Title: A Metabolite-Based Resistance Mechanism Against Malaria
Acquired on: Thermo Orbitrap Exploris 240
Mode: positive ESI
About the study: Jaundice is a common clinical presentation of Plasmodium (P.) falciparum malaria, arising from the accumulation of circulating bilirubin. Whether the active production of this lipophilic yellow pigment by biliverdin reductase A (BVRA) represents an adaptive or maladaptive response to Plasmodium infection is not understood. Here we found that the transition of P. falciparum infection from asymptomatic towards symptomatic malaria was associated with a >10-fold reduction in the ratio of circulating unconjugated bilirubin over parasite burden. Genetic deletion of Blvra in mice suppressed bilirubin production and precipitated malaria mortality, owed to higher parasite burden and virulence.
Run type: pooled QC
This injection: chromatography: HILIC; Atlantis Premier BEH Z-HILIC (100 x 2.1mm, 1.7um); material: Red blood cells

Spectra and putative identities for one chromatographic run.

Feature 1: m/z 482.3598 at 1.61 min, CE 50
Big peaks, over 20%: 86.0966 [C5H12N+],104.1068 [C5H14NO+],125.0004 [C2H6O4P+],184.0728 [C5H15NO4P+]. Mid-size peaks, 5 to 20%: 60.0809 [C3H10N+],89.0594.
-> [M+H]+ of LPC O-16:0, C24H52NO6P; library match, given at the level the spectrum supports. Belongs to ether lysophosphatidylcholine.

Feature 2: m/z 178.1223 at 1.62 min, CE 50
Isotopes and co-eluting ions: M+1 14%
Big peaks, over 20%: 163.0993 [C10H13NO+•],178.1226 [C11H16NO+ precursor]. Mid-size peaks, 5 to 20%: 57.0574,71.0163,95.0624,95.0697,107.0492 [C7H7O+ (C4H9N lost)].
-> Ion formula C11H16NO+; adduct and structure open.

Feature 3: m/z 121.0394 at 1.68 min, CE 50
Big peaks, over 20%: 93.0446 [C5H5N2+ (CO lost)],121.0396 [C6H5N2O+ precursor]. Mid-size peaks, 5 to 20%: 66.0339 [C4H4N+ (C2HNO lost)],74.0785.
-> Ion formula C6H5N2O+; adduct and structure open.

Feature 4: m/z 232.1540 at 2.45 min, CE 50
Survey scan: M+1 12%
Big peaks, over 20%: 85.0283 [C4H5O2+]. Mid-size peaks, 5 to 20%: 60.0806 [C3H10N+],173.0808 [C8H13O4+ (C3H9N lost)],232.1542 [C11H22NO4+ precursor].
-> C11H22NO4, seen as [M]+: CAR 4:0. The spectrum gives chain length, not branching or attachment site. Compound class: acylcarnitine.

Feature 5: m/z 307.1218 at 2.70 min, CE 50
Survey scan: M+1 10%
Big peaks, over 20%: 64.9315,122.0711 [C6H8N3+],133.9170,144.0477 [C6H10NOS+],164.0823 [C8H10N3O+],294.2988.
-> Ion C14H19N4O2S+, likely [M]+ of C14H19N4O2S; structure open. Class: Diazines.
Ranked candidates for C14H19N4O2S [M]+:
  CC(=O)Nc1nc(C)ncc1C[n+]1csc(CCO)c1C (in silico): 0.20
  CC(=O)OCCc1sc[n+](Cc2cnc(C)nc2N)c1C: 0.09
  CC(=O)Nc1ccc(C[n+]2csc(CCO)c2C)c(N)n1: 0.03
  none of these: 0.68

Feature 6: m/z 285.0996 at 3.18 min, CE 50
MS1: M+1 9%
Big peaks, over 20%: 78.9523,86.0968 [C5H12N+],87.0108,198.0537.
-> Ion formula C14H18KN2O2+; adduct and structure open. Another ion of the same compound would help confirm this.

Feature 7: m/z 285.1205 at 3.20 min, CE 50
Big peaks, over 20%: 53.0363,86.0966 [C5H12N+],209.1649,224.8648.
-> Ion formula C14H18N2NaO3+; adduct and structure open. Another ion of the same compound would help confirm this.

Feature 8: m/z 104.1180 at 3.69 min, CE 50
Big peaks, over 20%: 45.0334,60.0807 [C3H10N+ (CH4N2 lost)]. Mid-size peaks, 5 to 20%: 42.0338 [C2H4N+ (C2H10N2 lost)],58.0650 [C3H8N+ (CH6N2 lost)]. Small peaks, up to 5%: 59.0728.
-> Ion formula C4H14N3+; adduct and structure open. Another ion of the same compound would help confirm this.

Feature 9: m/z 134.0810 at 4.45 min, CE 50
Big peaks, over 20%: 56.0495 [C3H6N+ (C2H6O3 lost)],72.0811 [C4H10N+ (CH2O3 lost)],74.0601 [C3H8NO+ (C2H4O2 lost)].
-> Ion C5H12NO3+, likely [M+H]+ of C5H11NO3; structure open. Class: Carboxylic acids and derivatives.

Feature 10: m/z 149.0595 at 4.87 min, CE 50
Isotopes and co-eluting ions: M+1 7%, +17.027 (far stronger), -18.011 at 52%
Big peaks, over 20%: 43.9938,79.0542 [C6H7+ (C3H2O2 lost)],91.0539 [C7H7+ (C2H2O2 lost)],93.0701 [C7H9+ (C2O2 lost)],103.0541 [C8H7+ (CH2O2 lost)],121.0651 [C8H9O+ (CO lost)],149.0580 [C9H9O2+ precursor].
-> Ion formula C9H9O2+; adduct and structure open.

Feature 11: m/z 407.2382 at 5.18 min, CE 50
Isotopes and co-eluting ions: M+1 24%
Big peaks, over 20%: 84.9579,85.0285 [C4H5O2+],131.0150,204.1229 [C9H18NO4+].
-> Ion formula C18H35N2O8+; adduct and structure open. Another ion of the same compound would help confirm this.

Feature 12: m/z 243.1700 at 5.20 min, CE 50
Big peaks, over 20%: 58.0651 [C3H8N+],197.1652 [C11H21N2O+ (CH2O2 lost)],226.2535,243.1711 [C12H23N2O3+ precursor].
-> Ion formula C12H23N2O3+; adduct and structure open. Class: Carboxylic acids and derivatives.

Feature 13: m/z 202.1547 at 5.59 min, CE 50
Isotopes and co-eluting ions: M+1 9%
Big peaks, over 20%: 144.1019 [C7H14NO2+ (C2H6N2 lost)]. Mid-size peaks, 5 to 20%: 58.0651 [C3H8N+],76.9380.
-> Ion formula C9H20N3O2+; adduct and structure open.

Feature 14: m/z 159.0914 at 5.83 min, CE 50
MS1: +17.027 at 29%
Big peaks, over 20%: 132.0809 [C9H10N+ (HCN lost)],159.0918 [C10H11N2+ precursor]. Mid-size peaks, 5 to 20%: 43.9067,52.9473,115.0535 [C9H7+ (CH4N2 lost)].
-> Ion C10H11N2+, likely [M+H]+ of C10H10N2; structure open.
Ranked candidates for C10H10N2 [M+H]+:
  1,2,3,4-tetrahydroisoquinoline-4-carbonitrile, N#CC1CNCc2ccccc21: 0.16
  6-methyl-5,7-dihydrocyclopenta[b]pyridine-6-carbonitrile, CC1(C#N)Cc2cccnc2C1: 0.05
  N-(1-phenylprop-2-enylidene)methanimidamide, C=CC(=NC=N)c1ccccc1: 0.04
  none of these: 0.75

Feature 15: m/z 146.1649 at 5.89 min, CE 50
Big peaks, over 20%: 58.0652 [C3H8N+ (C4H12N2 lost)],72.0807 [C4H10N+ (C3H10N2 lost)],84.0444,86.0964 [C5H12N+ (C2H8N2 lost)],112.1122,118.0651. Mid-size peaks, 5 to 20%: 41.9506,146.1655 [C7H20N3+ precursor].
-> Ion C7H20N3+, likely [M+H]+ of C7H19N3; structure open. Class: Organonitrogen compounds.
Ranked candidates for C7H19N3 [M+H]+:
  spermidine, NCCCCNCCCN: 0.30
  none of these: 0.70

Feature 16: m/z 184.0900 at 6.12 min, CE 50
Big peaks, over 20%: 58.0651 [C3H8N+],62.9027,84.0811 [C5H10N+],96.0803 [C6H10N+ (C2H4N2S lost)],120.9819,142.0868,169.0669 [C7H11N3S+•],184.0905 [C8H14N3S+ precursor].
-> Ion formula C8H14N3S+; adduct and structure open.

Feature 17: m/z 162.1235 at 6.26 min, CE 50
Big peaks, over 20%: 56.0495 [C3H6N+],67.9581,84.0445 [C4H6NO+ (C2H10N2O lost)],116.0712 [C5H10NO2+ (CH6N2 lost)].
-> Ion formula C6H16N3O2+; adduct and structure open.

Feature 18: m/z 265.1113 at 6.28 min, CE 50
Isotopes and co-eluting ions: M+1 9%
Big peaks, over 20%: 72.0884,81.0451 [C4H5N2+],122.0710 [C6H8N3+],144.0478 [C6H10NOS+].
-> Ion formula C12H17N4OS+; adduct and structure open. Class: Diazines.

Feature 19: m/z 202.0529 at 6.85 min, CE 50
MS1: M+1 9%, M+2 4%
Big peaks, over 20%: 80.0494 [C5H6N+],123.0111 [C3H7O3S+ (C5H5N lost)],202.0527 [C8H12NO3S+ precursor]. Mid-size peaks, 5 to 20%: 86.0501.
-> Ion formula C8H12NO3S+; adduct and structure open.
Ranked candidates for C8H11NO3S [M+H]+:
  3-pyridin-1-ium-1-ylpropane-1-sulfonic acid, O=S(=O)([O-])CCC[n+]1ccccc1: 0.28
  none of these: 0.72

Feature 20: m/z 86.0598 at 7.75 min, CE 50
Big peaks, over 20%: 69.0334 [C4H5O+ (NH3 lost)],86.0598 [C4H8NO+ precursor]. Mid-size peaks, 5 to 20%: 41.0386 [C3H5+ (CH3NO lost)].
-> Ion formula C4H8NO+; adduct and structure open.

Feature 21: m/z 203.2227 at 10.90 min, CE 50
Big peaks, over 20%: 46.0651 [C2H8N+],70.0652 [C4H8N+],71.0605 [C3H7N2+],112.1127,116.0706. Mid-size peaks, 5 to 20%: 88.0869 [C3H10N3+],127.8965.
-> Ion formula C10H27N4+; adduct and structure open.
Ranked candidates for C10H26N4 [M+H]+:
  Spermine, NCCCNCCCCNCCCN: 0.20
  none of these: 0.80

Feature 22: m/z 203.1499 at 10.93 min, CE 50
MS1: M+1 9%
Big peaks, over 20%: 46.0651 [C2H8N+],70.0651 [C4H8N+],71.0603 [C3H7N2+],88.0868 [C3H10N3+],116.0705 [C5H10NO2+ (C3H9N3 lost)],158.1292 [C7H16N3O+ (CH3NO lost)],203.1510 [C8H19N4O2+ precursor]. Mid-size peaks, 5 to 20%: 72.0810 [C4H10N+],112.1121 [C7H14N+ (CH5N3O2 lost)],158.0930 [C6H12N3O2+ (C2H7N lost)].
-> Ion C8H19N4O2+, likely [M+H]+ of C8H18N4O2; structure open. Class: Carboxylic acids and derivatives.

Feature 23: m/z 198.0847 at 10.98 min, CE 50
Big peaks, over 20%: 60.0808 [C3H10N+],95.0604 [C5H7N2+],154.1339. Mid-size peaks, 5 to 20%: 68.0495 [C4H6N+].
-> Ion formula C6H13N3NaO3+; adduct and structure open. Another ion of the same compound would help confirm this.

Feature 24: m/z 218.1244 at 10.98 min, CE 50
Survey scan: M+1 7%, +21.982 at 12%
Big peaks, over 20%: 59.0552,60.0557,70.0653 [C4H8N+],141.9632,175.1190 [C6H15N4O2+ (HNCO lost)].
-> Ion C7H16N5O3+, likely [M+H]+ of C7H15N5O3; structure open. Class: Carboxylic acids and derivatives.
Ranked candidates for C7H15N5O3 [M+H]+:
  carbamoyl 2-amino-5-(diaminomethylideneamino)pentanoate, NC(=O)OC(=O)C(N)CCCN=C(N)N: 0.11
  NC(=O)NC(CCCN=C(N)N)C(=O)O: 0.08
  none of these: 0.81

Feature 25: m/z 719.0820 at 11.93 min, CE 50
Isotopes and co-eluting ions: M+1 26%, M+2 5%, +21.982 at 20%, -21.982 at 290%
Big peaks, over 20%: 119.0103 [C5H4NaO2+],120.9656,159.0279,234.9981,371.0373. Mid-size peaks, 5 to 20%: 156.9367,237.8866,386.2508,417.0552.
-> Ion formula C20H26N8NaO16P2+; adduct and structure open. Class: Purine nucleotides.

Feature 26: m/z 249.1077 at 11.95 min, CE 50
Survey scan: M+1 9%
Big peaks, over 20%: 74.0601 [C3H8NO+],84.0442 [C4H6NO+],120.0656 [C4H10NO3+],157.9095,233.9983. Mid-size peaks, 5 to 20%: 98.0941.
-> Ion C9H17N2O6+, likely [M+H]+ of C9H16N2O6; structure open. Class: Carboxylic acids and derivatives.
Ranked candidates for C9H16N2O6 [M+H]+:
  gamma-glutamylthreonine, CC(O)C(NC(=O)CCC(N)C(=O)O)C(=O)O: 0.09
  Glu-Thr, CC(O)C(NC(=O)C(N)CCC(=O)O)C(=O)O: 0.04
  none of these: 0.87

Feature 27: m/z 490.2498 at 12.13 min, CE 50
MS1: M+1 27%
Big peaks, over 20%: 84.0807 [C5H10N+],86.0964 [C5H12N+],130.0231,147.1128 [C6H15N2O2+],260.1958 [C12H26N3O3+],372.1309,447.2290.
-> Ion C20H36N5O9+, likely [M+H]+ of C20H35N5O9; structure open. Class: Polypeptides.

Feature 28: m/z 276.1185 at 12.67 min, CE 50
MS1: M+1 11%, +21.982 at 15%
Big peaks, over 20%: 84.0442 [C4H6NO+],130.0496 [C5H8NO3+],147.0766 [C5H11N2O3+]. Mid-size peaks, 5 to 20%: 135.1115,194.1979,209.9862,215.9901.
-> Ion formula C10H18N3O6+; adduct and structure open. Class: Carboxylic acids and derivatives.

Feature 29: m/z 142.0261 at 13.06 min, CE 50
Big peaks, over 20%: 44.0494 [C2H6N+ (H3PO4 lost)]. Mid-size peaks, 5 to 20%: 51.0202,109.8963.
-> Ion formula C2H9NO4P+; adduct and structure open.
Ranked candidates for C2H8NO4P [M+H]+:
  Ethanolamine phosphate, NCCOP(=O)(O)O: 0.43
  none of these: 0.57
